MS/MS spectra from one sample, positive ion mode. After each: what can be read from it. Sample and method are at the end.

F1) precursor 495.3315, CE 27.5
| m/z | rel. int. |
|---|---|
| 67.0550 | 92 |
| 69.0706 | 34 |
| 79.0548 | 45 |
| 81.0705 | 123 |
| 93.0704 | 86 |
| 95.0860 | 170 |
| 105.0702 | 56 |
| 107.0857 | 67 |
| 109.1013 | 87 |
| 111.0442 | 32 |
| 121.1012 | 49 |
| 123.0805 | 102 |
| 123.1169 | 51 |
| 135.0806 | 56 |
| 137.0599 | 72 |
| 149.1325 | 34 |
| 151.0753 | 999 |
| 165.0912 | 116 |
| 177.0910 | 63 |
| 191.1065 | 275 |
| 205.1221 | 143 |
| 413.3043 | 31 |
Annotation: Ion C28H47O7+, likely [M+H]+ of C28H46O7; structure open.
Peaks:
- 67.0550: C5H7+
- 79.0548: C6H7+
- 81.0705: C6H9+
- 93.0704: C7H9+
- 95.0860: C7H11+
- 105.0702: C8H9+
- 107.0857: C8H11+
- 109.1013: C8H13+
- 121.1012: C9H13+
- 123.0805: C8H11O+
- 123.1169: C9H15+
- 135.0806: C9H11O+
- 137.0599: C8H9O2+
- 151.0753: C9H11O2+
- 165.0912: C10H13O2+
- 177.0910: C11H13O2+
- 191.1065: C12H15O2+
- 205.1221: C13H17O2+

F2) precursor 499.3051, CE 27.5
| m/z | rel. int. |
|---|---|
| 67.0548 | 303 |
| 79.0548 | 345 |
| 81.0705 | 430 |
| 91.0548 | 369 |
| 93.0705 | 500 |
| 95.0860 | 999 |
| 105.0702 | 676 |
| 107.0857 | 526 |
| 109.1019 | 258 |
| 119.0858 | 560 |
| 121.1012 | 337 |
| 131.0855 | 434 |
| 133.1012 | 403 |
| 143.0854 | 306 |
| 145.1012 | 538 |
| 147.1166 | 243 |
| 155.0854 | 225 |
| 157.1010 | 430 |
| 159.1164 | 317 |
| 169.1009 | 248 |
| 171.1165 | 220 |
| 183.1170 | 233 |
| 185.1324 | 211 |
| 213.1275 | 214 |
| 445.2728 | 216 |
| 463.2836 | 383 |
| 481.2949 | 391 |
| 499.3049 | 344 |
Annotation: Ion formula C30H43O6+; adduct and structure open.
Peaks:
- 67.0548: C5H7+
- 79.0548: C6H7+
- 81.0705: C6H9+
- 91.0548: C7H7+
- 93.0705: C7H9+
- 95.0860: C7H11+
- 105.0702: C8H9+
- 107.0857: C8H11+
- 109.1019: C8H13+
- 119.0858: C9H11+
- 121.1012: C9H13+
- 131.0855: C10H11+
- 133.1012: C10H13+
- 143.0854: C11H11+
- 145.1012: C11H13+
- 147.1166: C11H15+
- 155.0854: C12H11+
- 157.1010: C12H13+
- 159.1164: C12H15+
- 169.1009: C13H13+
- 171.1165: C13H15+
- 183.1170: C14H15+
- 185.1324: C14H17+
- 213.1275: C15H17O+
- 445.2728: C30H37O3+ (3 H2O lost)
- 463.2836: C30H39O4+ (2 H2O lost)
- 481.2949: C30H41O5+ (H2O lost)
- 499.3049: C30H43O6+ (precursor)

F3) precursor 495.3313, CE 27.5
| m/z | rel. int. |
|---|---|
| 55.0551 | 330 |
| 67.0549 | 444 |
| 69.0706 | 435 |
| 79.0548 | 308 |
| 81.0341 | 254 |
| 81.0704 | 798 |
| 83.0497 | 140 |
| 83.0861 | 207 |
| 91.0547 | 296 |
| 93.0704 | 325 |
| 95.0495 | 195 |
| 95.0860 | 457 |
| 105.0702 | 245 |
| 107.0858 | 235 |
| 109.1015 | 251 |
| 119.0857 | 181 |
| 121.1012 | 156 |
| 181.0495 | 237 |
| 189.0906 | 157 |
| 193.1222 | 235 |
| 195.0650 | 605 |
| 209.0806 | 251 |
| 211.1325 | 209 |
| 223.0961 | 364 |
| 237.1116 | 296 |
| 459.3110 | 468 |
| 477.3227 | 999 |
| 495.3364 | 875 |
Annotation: Unknown.

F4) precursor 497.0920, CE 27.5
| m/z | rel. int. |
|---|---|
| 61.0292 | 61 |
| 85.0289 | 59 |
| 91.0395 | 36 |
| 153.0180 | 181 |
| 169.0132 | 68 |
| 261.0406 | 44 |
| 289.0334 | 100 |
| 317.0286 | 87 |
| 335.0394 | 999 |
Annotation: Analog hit: Isoquercitroside | O=c1c(OC2OC(C(O)CO)C(O)C2O)c(-c2ccc(O)c(O)c2)oc2cc(O)cc(O)c12 | [M+H]+ | delta +31.9898 | +O2. 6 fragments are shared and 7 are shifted. That gives C21H20O14 ([M+H]+). Most simply two more oxygens, position undetermined. The formula is firmer than the structure.
Peaks:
- 61.0292: C2H5O2+
- 85.0289: C4H5O2+
- 91.0395: C3H7O3+
- 153.0180: C7H5O4+
- 169.0132: C7H5O5+
- 289.0334: C14H9O7+
- 317.0286: C15H9O8+ (C6H12O6 lost)
- 335.0394: C15H11O9+ (C6H10O5 lost)

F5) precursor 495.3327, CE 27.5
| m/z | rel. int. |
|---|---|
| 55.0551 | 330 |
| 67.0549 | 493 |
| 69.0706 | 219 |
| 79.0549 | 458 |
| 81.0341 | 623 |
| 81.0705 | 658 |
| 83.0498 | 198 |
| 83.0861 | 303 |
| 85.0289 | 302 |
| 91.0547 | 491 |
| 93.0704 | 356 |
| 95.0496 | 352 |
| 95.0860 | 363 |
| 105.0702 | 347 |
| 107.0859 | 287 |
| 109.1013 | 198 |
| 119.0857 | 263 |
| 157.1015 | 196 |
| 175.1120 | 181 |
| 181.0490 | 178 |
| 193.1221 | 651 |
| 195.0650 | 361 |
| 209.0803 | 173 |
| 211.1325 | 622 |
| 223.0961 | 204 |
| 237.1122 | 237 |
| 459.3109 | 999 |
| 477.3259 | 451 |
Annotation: Ion formula C28H47O7+; adduct and structure open.
Peaks:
- 55.0551: C4H7+
- 67.0549: C5H7+
- 69.0706: C5H9+
- 79.0549: C6H7+
- 81.0341: C5H5O+
- 81.0705: C6H9+
- 83.0498: C5H7O+
- 83.0861: C6H11+
- 85.0289: C4H5O2+
- 91.0547: C7H7+
- 93.0704: C7H9+
- 95.0496: C6H7O+
- 95.0860: C7H11+
- 105.0702: C8H9+
- 107.0859: C8H11+
- 109.1013: C8H13+
- 119.0857: C9H11+
- 157.1015: C12H13+
- 175.1120: C12H15O+
- 181.0490: C9H9O4+
- 193.1221: C12H17O2+
- 195.0650: C10H11O4+
- 209.0803: C11H13O4+
- 211.1325: C12H19O3+
- 223.0961: C12H15O4+
- 237.1122: C13H17O4+
- 459.3109: C28H43O5+ (2 H2O lost)

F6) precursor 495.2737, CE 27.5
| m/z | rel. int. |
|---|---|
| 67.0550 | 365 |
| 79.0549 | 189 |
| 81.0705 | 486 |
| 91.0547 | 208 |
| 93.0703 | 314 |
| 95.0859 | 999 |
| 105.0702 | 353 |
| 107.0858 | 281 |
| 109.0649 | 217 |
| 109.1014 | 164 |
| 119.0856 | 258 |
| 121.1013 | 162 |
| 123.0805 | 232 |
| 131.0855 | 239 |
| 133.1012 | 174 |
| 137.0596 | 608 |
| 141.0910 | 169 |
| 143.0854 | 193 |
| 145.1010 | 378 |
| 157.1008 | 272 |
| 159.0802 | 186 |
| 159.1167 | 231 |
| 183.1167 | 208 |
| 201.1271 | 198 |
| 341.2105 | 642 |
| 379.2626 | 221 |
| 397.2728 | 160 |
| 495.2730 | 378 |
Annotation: Ion formula C30H39O6+; adduct and structure open.
Peaks:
- 67.0550: C5H7+
- 79.0549: C6H7+
- 81.0705: C6H9+
- 91.0547: C7H7+
- 93.0703: C7H9+
- 95.0859: C7H11+
- 105.0702: C8H9+
- 107.0858: C8H11+
- 109.0649: C7H9O+
- 109.1014: C8H13+
- 119.0856: C9H11+
- 121.1013: C9H13+
- 123.0805: C8H11O+
- 131.0855: C10H11+
- 133.1012: C10H13+
- 137.0596: C8H9O2+
- 141.0910: C8H13O2+
- 143.0854: C11H11+
- 145.1010: C11H13+
- 157.1008: C12H13+
- 159.0802: C11H11O+
- 159.1167: C12H15+
- 183.1167: C14H15+
- 201.1271: C14H17O+
- 341.2105: C22H29O3+ (C8H10O3 lost)
- 379.2626: C26H35O2+ (C4H4O4 lost)
- 397.2728: C26H37O3+ (C4H2O3 lost)
- 495.2730: C30H39O6+ (precursor)

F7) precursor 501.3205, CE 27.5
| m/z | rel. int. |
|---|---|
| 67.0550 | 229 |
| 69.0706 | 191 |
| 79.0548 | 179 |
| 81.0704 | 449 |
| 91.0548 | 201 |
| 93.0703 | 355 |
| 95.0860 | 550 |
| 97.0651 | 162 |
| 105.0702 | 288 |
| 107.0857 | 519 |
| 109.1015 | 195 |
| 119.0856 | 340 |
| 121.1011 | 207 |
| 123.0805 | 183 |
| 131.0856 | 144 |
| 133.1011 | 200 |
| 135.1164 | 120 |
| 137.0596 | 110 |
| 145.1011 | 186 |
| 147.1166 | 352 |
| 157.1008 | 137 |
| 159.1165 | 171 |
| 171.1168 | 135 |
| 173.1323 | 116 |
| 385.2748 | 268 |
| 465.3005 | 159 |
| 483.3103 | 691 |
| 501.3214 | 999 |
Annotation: Ion formula C30H45O6+; adduct and structure open.
Peaks:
- 67.0550: C5H7+
- 69.0706: C5H9+
- 79.0548: C6H7+
- 81.0704: C6H9+
- 91.0548: C7H7+
- 93.0703: C7H9+
- 95.0860: C7H11+
- 97.0651: C6H9O+
- 105.0702: C8H9+
- 107.0857: C8H11+
- 109.1015: C8H13+
- 119.0856: C9H11+
- 121.1011: C9H13+
- 123.0805: C8H11O+
- 131.0856: C10H11+
- 133.1011: C10H13+
- 135.1164: C10H15+
- 137.0596: C8H9O2+
- 145.1011: C11H13+
- 147.1166: C11H15+
- 157.1008: C12H13+
- 159.1165: C12H15+
- 171.1168: C13H15+
- 173.1323: C13H17+
- 385.2748: C25H37O3+ (C5H8O3 lost)
- 465.3005: C30H41O4+ (2 H2O lost)
- 483.3103: C30H43O5+ (H2O lost)
- 501.3214: C30H45O6+ (precursor)

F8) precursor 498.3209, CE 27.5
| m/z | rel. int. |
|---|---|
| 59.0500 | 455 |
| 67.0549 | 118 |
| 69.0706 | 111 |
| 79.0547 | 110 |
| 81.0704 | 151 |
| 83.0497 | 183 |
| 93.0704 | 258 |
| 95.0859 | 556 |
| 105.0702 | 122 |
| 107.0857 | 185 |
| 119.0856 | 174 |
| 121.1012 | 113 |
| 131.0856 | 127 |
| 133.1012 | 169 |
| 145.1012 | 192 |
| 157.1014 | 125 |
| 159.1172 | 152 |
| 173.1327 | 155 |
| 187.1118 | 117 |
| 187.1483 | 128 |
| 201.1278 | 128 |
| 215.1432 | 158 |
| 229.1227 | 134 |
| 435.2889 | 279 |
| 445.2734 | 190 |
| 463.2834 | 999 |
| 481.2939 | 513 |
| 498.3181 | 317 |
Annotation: Ion formula C30H44NO5+; adduct and structure open.
Peaks:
- 59.0500: C3H7O+
- 67.0549: C5H7+
- 69.0706: C5H9+
- 79.0547: C6H7+
- 81.0704: C6H9+
- 83.0497: C5H7O+
- 93.0704: C7H9+
- 95.0859: C7H11+
- 105.0702: C8H9+
- 107.0857: C8H11+
- 119.0856: C9H11+
- 121.1012: C9H13+
- 131.0856: C10H11+
- 133.1012: C10H13+
- 145.1012: C11H13+
- 157.1014: C12H13+
- 159.1172: C12H15+
- 173.1327: C13H17+
- 187.1118: C13H15O+
- 187.1483: C14H19+
- 201.1278: C14H17O+
- 215.1432: C15H19O+
- 229.1227: C15H17O2+
- 435.2889: C29H39O3+ (CH5NO2 lost)
- 445.2734: C30H37O3+ (2 H2O + NH3 lost)
- 463.2834: C30H39O4+ (H2O + NH3 lost)
- 481.2939: C30H41O5+ (NH3 lost)
- 498.3181: C30H44NO5+ (precursor)

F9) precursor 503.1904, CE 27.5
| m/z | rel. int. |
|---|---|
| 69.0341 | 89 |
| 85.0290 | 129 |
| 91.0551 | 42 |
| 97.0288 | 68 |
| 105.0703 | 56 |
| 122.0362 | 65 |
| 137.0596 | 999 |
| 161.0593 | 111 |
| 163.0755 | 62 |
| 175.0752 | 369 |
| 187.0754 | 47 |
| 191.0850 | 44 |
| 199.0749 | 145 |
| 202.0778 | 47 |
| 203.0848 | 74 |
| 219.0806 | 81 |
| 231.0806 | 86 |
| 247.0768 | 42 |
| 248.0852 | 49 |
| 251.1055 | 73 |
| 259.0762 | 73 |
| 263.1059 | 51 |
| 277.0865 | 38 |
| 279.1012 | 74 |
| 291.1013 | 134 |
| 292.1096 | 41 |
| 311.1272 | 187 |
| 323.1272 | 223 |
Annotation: Ion formula C26H31O10+; adduct and structure open.
Peaks:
- 69.0341: C4H5O+
- 85.0290: C4H5O2+
- 91.0551: C7H7+
- 97.0288: C5H5O2+
- 105.0703: C8H9+
- 137.0596: C8H9O2+
- 161.0593: C10H9O2+
- 163.0755: C10H11O2+
- 175.0752: C11H11O2+
- 187.0754: C12H11O2+
- 191.0850: C15H11+
- 199.0749: C13H11O2+
- 203.0848: C16H11+
- 219.0806: C16H11O+
- 231.0806: C17H11O+
- 259.0762: C18H11O2+
- 263.1059: C18H15O2+
- 279.1012: C18H15O3+
- 291.1013: C19H15O3+
- 311.1272: C19H19O4+ (C7H12O6 lost)
- 323.1272: C20H19O4+ (C6H12O6 lost)

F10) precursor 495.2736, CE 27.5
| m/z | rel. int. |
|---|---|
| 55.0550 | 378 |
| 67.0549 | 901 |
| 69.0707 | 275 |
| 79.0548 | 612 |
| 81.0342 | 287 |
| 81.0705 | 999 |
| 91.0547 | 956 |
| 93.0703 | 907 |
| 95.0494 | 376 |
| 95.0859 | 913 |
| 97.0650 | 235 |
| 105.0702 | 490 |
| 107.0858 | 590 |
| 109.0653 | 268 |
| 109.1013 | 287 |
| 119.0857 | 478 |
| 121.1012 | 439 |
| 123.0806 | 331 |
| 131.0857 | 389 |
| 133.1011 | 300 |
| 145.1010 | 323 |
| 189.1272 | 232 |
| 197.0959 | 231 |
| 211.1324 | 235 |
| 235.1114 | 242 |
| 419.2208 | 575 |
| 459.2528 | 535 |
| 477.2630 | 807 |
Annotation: Ion formula C30H39O6+; adduct and structure open.
Peaks:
- 55.0550: C4H7+
- 67.0549: C5H7+
- 69.0707: C5H9+
- 79.0548: C6H7+
- 81.0342: C5H5O+
- 81.0705: C6H9+
- 91.0547: C7H7+
- 93.0703: C7H9+
- 95.0494: C6H7O+
- 95.0859: C7H11+
- 97.0650: C6H9O+
- 105.0702: C8H9+
- 107.0858: C8H11+
- 109.0653: C7H9O+
- 109.1013: C8H13+
- 119.0857: C9H11+
- 121.1012: C9H13+
- 123.0806: C8H11O+
- 131.0857: C10H11+
- 133.1011: C10H13+
- 145.1010: C11H13+
- 189.1272: C13H17O+
- 197.0959: C14H13O+
- 211.1324: C12H19O3+
- 235.1114: C17H15O+
- 419.2208: C27H31O4+ (C3H8O2 lost)
- 459.2528: C30H35O4+ (2 H2O lost)
- 477.2630: C30H37O5+ (H2O lost)

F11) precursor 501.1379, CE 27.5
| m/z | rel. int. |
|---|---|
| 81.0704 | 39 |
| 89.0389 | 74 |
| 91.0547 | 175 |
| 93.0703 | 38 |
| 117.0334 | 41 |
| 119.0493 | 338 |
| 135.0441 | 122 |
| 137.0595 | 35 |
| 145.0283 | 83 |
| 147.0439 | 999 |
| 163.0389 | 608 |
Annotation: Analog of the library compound (COc1ccc(C=CC(=O)OC2C(O)CC(O)(C(=O)O)CC2OC(=O)C=Cc2ccc(O)c(O)c2)cc1O); mass difference -30.0106, -CH2O. 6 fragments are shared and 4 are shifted. So [M+H]+ of C25H24O11. Treat the relationship as a lead only. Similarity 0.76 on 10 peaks.
Peaks:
- 89.0389: C7H5+
- 91.0547: C7H7+
- 117.0334: C8H5O+
- 119.0493: C8H7O+
- 135.0441: C8H7O2+
- 145.0283: C9H5O2+
- 147.0439: C9H7O2+
- 163.0389: C9H7O3+

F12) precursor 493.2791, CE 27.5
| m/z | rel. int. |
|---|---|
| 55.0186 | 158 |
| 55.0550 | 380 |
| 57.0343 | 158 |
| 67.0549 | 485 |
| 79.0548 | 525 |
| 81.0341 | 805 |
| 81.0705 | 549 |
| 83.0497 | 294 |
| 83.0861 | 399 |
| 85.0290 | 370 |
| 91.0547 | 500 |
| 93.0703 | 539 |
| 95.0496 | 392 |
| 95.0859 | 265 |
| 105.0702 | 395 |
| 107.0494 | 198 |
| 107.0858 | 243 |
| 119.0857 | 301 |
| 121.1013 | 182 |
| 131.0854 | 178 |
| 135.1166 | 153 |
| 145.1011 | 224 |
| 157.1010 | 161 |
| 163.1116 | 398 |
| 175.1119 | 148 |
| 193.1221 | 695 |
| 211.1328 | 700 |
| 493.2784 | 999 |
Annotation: Ion formula probably C27H41O8+.
Peaks:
- 55.0186: C3H3O+
- 55.0550: C4H7+
- 57.0343: C3H5O+
- 67.0549: C5H7+
- 79.0548: C6H7+
- 81.0341: C5H5O+
- 81.0705: C6H9+
- 83.0497: C5H7O+
- 83.0861: C6H11+
- 85.0290: C4H5O2+
- 91.0547: C7H7+
- 93.0703: C7H9+
- 95.0496: C6H7O+
- 95.0859: C7H11+
- 105.0702: C8H9+
- 107.0494: C7H7O+
- 107.0858: C8H11+
- 119.0857: C9H11+
- 121.1013: C9H13+
- 131.0854: C10H11+
- 135.1166: C10H15+
- 145.1011: C11H13+
- 157.1010: C12H13+
- 163.1116: C11H15O+
- 175.1119: C12H15O+
- 193.1221: C12H17O2+
- 211.1328: C12H19O3+
- 493.2784: C27H41O8+ (precursor)

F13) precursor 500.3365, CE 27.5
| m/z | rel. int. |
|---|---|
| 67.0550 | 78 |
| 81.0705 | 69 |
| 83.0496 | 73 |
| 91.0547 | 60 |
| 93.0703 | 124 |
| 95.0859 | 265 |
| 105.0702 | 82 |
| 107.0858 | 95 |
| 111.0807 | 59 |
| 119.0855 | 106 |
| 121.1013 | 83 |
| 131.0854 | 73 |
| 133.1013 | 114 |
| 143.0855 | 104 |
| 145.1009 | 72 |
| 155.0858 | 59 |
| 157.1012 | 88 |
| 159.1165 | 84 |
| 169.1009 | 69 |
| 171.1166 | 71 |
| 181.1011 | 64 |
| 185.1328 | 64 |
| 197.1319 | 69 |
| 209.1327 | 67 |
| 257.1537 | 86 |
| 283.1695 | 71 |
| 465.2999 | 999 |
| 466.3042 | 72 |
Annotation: Ion C30H46NO5+, likely [M+NH4]+ of C30H42O5; structure open.
Peaks:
- 67.0550: C5H7+
- 81.0705: C6H9+
- 83.0496: C5H7O+
- 91.0547: C7H7+
- 93.0703: C7H9+
- 95.0859: C7H11+
- 105.0702: C8H9+
- 107.0858: C8H11+
- 111.0807: C7H11O+
- 119.0855: C9H11+
- 121.1013: C9H13+
- 131.0854: C10H11+
- 133.1013: C10H13+
- 143.0855: C11H11+
- 145.1009: C11H13+
- 155.0858: C12H11+
- 157.1012: C12H13+
- 159.1165: C12H15+
- 169.1009: C13H13+
- 171.1166: C13H15+
- 181.1011: C14H13+
- 185.1328: C14H17+
- 197.1319: C15H17+
- 209.1327: C16H17+
- 257.1537: C17H21O2+
- 283.1695: C19H23O2+
- 465.2999: C30H41O4+ (H2O + NH3 lost)

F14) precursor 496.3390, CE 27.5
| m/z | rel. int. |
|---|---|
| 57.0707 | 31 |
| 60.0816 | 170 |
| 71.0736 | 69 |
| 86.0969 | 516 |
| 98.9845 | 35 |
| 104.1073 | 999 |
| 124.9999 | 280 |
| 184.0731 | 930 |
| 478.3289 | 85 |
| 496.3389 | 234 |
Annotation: lysophosphatidylcholine; LPC 16:0; C24H50NO7P; [M+H]+.
Peaks:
- 60.0816: C3H10N+
- 86.0969: C5H12N+
- 104.1073: C5H14NO+
- 124.9999: C2H6O4P+
- 184.0731: C5H15NO4P+
- 478.3289: C24H49NO6P+ (H2O lost)
- 496.3389: C24H51NO7P+ (precursor)

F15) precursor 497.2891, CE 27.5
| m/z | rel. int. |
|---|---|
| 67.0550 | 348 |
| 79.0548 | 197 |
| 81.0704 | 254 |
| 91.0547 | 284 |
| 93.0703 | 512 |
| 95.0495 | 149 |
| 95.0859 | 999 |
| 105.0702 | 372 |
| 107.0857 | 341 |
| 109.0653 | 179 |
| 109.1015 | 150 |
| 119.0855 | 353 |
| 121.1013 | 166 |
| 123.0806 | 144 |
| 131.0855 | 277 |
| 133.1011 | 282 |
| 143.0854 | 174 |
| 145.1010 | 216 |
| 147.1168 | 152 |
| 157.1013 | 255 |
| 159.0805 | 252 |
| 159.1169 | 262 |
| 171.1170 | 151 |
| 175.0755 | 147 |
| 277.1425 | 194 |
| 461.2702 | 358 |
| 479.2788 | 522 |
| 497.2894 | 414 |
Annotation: Ion formula C30H41O6+; adduct and structure open.
Peaks:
- 67.0550: C5H7+
- 79.0548: C6H7+
- 81.0704: C6H9+
- 91.0547: C7H7+
- 93.0703: C7H9+
- 95.0495: C6H7O+
- 95.0859: C7H11+
- 105.0702: C8H9+
- 107.0857: C8H11+
- 109.0653: C7H9O+
- 109.1015: C8H13+
- 119.0855: C9H11+
- 121.1013: C9H13+
- 123.0806: C8H11O+
- 131.0855: C10H11+
- 133.1011: C10H13+
- 143.0854: C11H11+
- 145.1010: C11H13+
- 147.1168: C11H15+
- 157.1013: C12H13+
- 159.0805: C11H11O+
- 159.1169: C12H15+
- 171.1170: C13H15+
- 175.0755: C11H11O2+
- 277.1425: C16H21O4+
- 461.2702: C30H37O4+ (2 H2O lost)
- 479.2788: C30H39O5+ (H2O lost)
- 497.2894: C30H41O6+ (precursor)

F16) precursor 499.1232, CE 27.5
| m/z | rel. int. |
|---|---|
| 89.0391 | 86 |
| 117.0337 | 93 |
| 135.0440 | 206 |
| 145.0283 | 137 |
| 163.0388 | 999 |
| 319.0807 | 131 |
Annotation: C25H24O12, seen as [M+H-H2O]+. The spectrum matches Isochlorogenic acid A, O=C(C=Cc1ccc(O)c(O)c1)OC1CC(O)(C(=O)O)CC(OC(=O)C=Cc2ccc(O)c(O)c2)C1O (MSI level 2). Ambiguous: Cynarin (O=C(C=Cc1ccc(O)c(O)c1)OC1CC(OC(=O)C=Cc2ccc(O)c(O)c2)(C(=O)O)CC(O)C1O) fits too.
Peaks:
- 89.0391: C7H5+
- 117.0337: C8H5O+
- 135.0440: C8H7O2+
- 145.0283: C9H5O2+
- 163.0388: C9H7O3+
- 319.0807: C16H15O7+ (C9H8O4 lost)

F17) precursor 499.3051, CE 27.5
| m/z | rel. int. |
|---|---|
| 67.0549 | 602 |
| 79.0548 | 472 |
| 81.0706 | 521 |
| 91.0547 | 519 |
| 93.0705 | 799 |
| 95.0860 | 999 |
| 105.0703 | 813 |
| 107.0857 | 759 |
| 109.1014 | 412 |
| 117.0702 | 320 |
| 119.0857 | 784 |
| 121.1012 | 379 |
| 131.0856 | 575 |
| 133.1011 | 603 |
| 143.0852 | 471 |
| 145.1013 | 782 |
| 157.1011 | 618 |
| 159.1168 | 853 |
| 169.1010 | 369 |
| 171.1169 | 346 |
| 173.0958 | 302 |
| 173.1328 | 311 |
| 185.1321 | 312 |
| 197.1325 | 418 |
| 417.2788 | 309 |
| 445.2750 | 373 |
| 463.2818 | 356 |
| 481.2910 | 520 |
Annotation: Ion formula C30H43O6+; adduct and structure open.
Peaks:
- 67.0549: C5H7+
- 79.0548: C6H7+
- 81.0706: C6H9+
- 91.0547: C7H7+
- 93.0705: C7H9+
- 95.0860: C7H11+
- 105.0703: C8H9+
- 107.0857: C8H11+
- 109.1014: C8H13+
- 117.0702: C9H9+
- 119.0857: C9H11+
- 121.1012: C9H13+
- 131.0856: C10H11+
- 133.1011: C10H13+
- 143.0852: C11H11+
- 145.1013: C11H13+
- 157.1011: C12H13+
- 159.1168: C12H15+
- 169.1010: C13H13+
- 171.1169: C13H15+
- 173.0958: C12H13O+
- 173.1328: C13H17+
- 185.1321: C14H17+
- 197.1325: C15H17+
- 417.2788: C29H37O2+ (CH6O4 lost)
- 445.2750: C30H37O3+ (3 H2O lost)

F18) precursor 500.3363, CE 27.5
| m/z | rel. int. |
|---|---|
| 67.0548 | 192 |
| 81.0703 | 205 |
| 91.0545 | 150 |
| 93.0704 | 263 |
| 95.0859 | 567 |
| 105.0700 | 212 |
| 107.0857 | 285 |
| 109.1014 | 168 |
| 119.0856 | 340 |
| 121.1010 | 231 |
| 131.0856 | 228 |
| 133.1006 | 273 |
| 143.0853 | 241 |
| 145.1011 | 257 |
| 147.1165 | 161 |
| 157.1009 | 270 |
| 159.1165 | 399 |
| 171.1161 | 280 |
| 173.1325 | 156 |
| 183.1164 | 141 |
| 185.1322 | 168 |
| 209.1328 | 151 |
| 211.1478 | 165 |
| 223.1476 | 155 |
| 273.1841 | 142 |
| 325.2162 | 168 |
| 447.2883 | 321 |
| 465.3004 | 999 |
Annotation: Ion formula C30H46NO5+; adduct and structure open.
Peaks:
- 67.0548: C5H7+
- 81.0703: C6H9+
- 91.0545: C7H7+
- 93.0704: C7H9+
- 95.0859: C7H11+
- 105.0700: C8H9+
- 107.0857: C8H11+
- 109.1014: C8H13+
- 119.0856: C9H11+
- 121.1010: C9H13+
- 131.0856: C10H11+
- 133.1006: C10H13+
- 143.0853: C11H11+
- 145.1011: C11H13+
- 147.1165: C11H15+
- 157.1009: C12H13+
- 159.1165: C12H15+
- 171.1161: C13H15+
- 173.1325: C13H17+
- 183.1164: C14H15+
- 185.1322: C14H17+
- 209.1328: C16H17+
- 211.1478: C16H19+
- 223.1476: C17H19+
- 273.1841: C18H25O2+
- 325.2162: C22H29O2+ (C8H17NO3 lost)
- 447.2883: C30H39O3+ (2 H2O + NH3 lost)
- 465.3004: C30H41O4+ (H2O + NH3 lost)

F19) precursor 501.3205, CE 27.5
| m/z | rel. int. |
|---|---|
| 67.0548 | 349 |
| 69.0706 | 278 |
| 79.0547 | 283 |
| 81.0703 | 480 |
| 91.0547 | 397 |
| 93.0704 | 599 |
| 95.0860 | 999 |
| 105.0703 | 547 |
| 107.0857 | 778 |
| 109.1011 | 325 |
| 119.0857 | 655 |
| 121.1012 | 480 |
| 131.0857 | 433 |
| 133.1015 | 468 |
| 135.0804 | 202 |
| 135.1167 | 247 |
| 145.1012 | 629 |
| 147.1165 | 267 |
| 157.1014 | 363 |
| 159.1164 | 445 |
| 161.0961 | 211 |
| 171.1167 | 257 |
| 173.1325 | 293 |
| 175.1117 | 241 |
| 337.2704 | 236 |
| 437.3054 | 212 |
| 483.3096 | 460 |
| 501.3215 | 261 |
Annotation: Ion formula C30H45O6+; adduct and structure open.
Peaks:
- 67.0548: C5H7+
- 69.0706: C5H9+
- 79.0547: C6H7+
- 81.0703: C6H9+
- 91.0547: C7H7+
- 93.0704: C7H9+
- 95.0860: C7H11+
- 105.0703: C8H9+
- 107.0857: C8H11+
- 109.1011: C8H13+
- 119.0857: C9H11+
- 121.1012: C9H13+
- 131.0857: C10H11+
- 133.1015: C10H13+
- 135.0804: C9H11O+
- 135.1167: C10H15+
- 145.1012: C11H13+
- 147.1165: C11H15+
- 157.1014: C12H13+
- 159.1164: C12H15+
- 161.0961: C11H13O+
- 171.1167: C13H15+
- 173.1325: C13H17+
- 175.1117: C12H15O+
- 437.3054: C29H41O3+ (CH2O2 + H2O lost)
- 483.3096: C30H43O5+ (H2O lost)
- 501.3215: C30H45O6+ (precursor)

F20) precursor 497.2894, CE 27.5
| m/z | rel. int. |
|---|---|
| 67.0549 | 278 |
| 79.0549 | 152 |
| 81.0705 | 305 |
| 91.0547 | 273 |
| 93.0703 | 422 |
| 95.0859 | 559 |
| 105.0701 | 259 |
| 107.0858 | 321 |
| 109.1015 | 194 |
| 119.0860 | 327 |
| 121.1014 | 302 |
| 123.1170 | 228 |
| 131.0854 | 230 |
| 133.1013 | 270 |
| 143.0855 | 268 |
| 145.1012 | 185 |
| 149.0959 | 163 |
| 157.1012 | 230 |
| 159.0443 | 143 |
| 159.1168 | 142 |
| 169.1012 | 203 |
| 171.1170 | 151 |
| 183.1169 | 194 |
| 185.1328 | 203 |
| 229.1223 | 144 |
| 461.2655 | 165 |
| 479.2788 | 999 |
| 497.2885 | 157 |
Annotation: Ion formula C30H41O6+; adduct and structure open.
Peaks:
- 67.0549: C5H7+
- 79.0549: C6H7+
- 81.0705: C6H9+
- 91.0547: C7H7+
- 93.0703: C7H9+
- 95.0859: C7H11+
- 105.0701: C8H9+
- 107.0858: C8H11+
- 109.1015: C8H13+
- 119.0860: C9H11+
- 121.1014: C9H13+
- 123.1170: C9H15+
- 131.0854: C10H11+
- 133.1013: C10H13+
- 143.0855: C11H11+
- 145.1012: C11H13+
- 149.0959: C10H13O+
- 157.1012: C12H13+
- 159.0443: C10H7O2+
- 159.1168: C12H15+
- 169.1012: C13H13+
- 171.1170: C13H15+
- 183.1169: C14H15+
- 185.1328: C14H17+
- 229.1223: C15H17O2+
- 479.2788: C30H39O5+ (H2O lost)
- 497.2885: C30H41O6+ (precursor)

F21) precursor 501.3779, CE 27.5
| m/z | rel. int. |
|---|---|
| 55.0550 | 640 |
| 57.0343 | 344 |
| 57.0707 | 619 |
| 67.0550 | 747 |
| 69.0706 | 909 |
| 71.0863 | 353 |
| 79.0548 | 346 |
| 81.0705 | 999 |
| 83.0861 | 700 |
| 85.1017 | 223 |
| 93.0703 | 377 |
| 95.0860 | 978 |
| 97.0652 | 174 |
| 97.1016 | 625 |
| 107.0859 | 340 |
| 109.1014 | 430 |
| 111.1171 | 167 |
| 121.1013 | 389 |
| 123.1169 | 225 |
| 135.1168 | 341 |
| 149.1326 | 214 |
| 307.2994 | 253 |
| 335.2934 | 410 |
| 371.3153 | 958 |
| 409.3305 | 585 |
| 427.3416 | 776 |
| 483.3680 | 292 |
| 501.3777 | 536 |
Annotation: C28H53O7+ fits the precursor and fragments; [M+H]+ of C28H52O7. Structure not assigned.
Peaks:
- 55.0550: C4H7+
- 57.0343: C3H5O+
- 57.0707: C4H9+
- 67.0550: C5H7+
- 69.0706: C5H9+
- 71.0863: C5H11+
- 79.0548: C6H7+
- 81.0705: C6H9+
- 83.0861: C6H11+
- 85.1017: C6H13+
- 93.0703: C7H9+
- 95.0860: C7H11+
- 97.0652: C6H9O+
- 97.1016: C7H13+
- 107.0859: C8H11+
- 109.1014: C8H13+
- 111.1171: C8H15+
- 121.1013: C9H13+
- 123.1169: C9H15+
- 135.1168: C10H15+
- 149.1326: C11H17+
- 307.2994: C21H39O+ (C7H14O6 lost)
- 335.2934: C22H39O2+ (C6H14O5 lost)
- 371.3153: C22H43O4+ (C6H10O3 lost)
- 409.3305: C25H45O4+ (C3H8O3 lost)
- 427.3416: C25H47O5+ (C3H6O2 lost)
- 483.3680: C28H51O6+ (H2O lost)
- 501.3777: C28H53O7+ (precursor)

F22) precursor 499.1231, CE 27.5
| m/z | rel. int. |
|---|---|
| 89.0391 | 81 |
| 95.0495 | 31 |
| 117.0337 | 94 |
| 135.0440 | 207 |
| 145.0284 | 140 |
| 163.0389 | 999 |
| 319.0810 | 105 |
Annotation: Neutral formula C25H24O12 ([M+H-H2O]+); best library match Isochlorogenic acid A, SMILES O=C(C=Cc1ccc(O)c(O)c1)OC1CC(O)(C(=O)O)CC(OC(=O)C=Cc2ccc(O)c(O)c2)C1O. The isomer Cynarin (O=C(C=Cc1ccc(O)c(O)c1)OC1CC(OC(=O)C=Cc2ccc(O)c(O)c2)(C(=O)O)CC(O)C1O) fits about as well.
Peaks:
- 89.0391: C7H5+
- 95.0495: C6H7O+
- 117.0337: C8H5O+
- 135.0440: C8H7O2+
- 145.0284: C9H5O2+
- 163.0389: C9H7O3+
- 319.0810: C16H15O7+ (C9H8O4 lost)

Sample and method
Organism listed for the study: Kadsura longipedunculata
Instrument: Q Exactive
Project: Reference metabolome of Kadsura longipedunculata, several tissues, redundant spectra removed
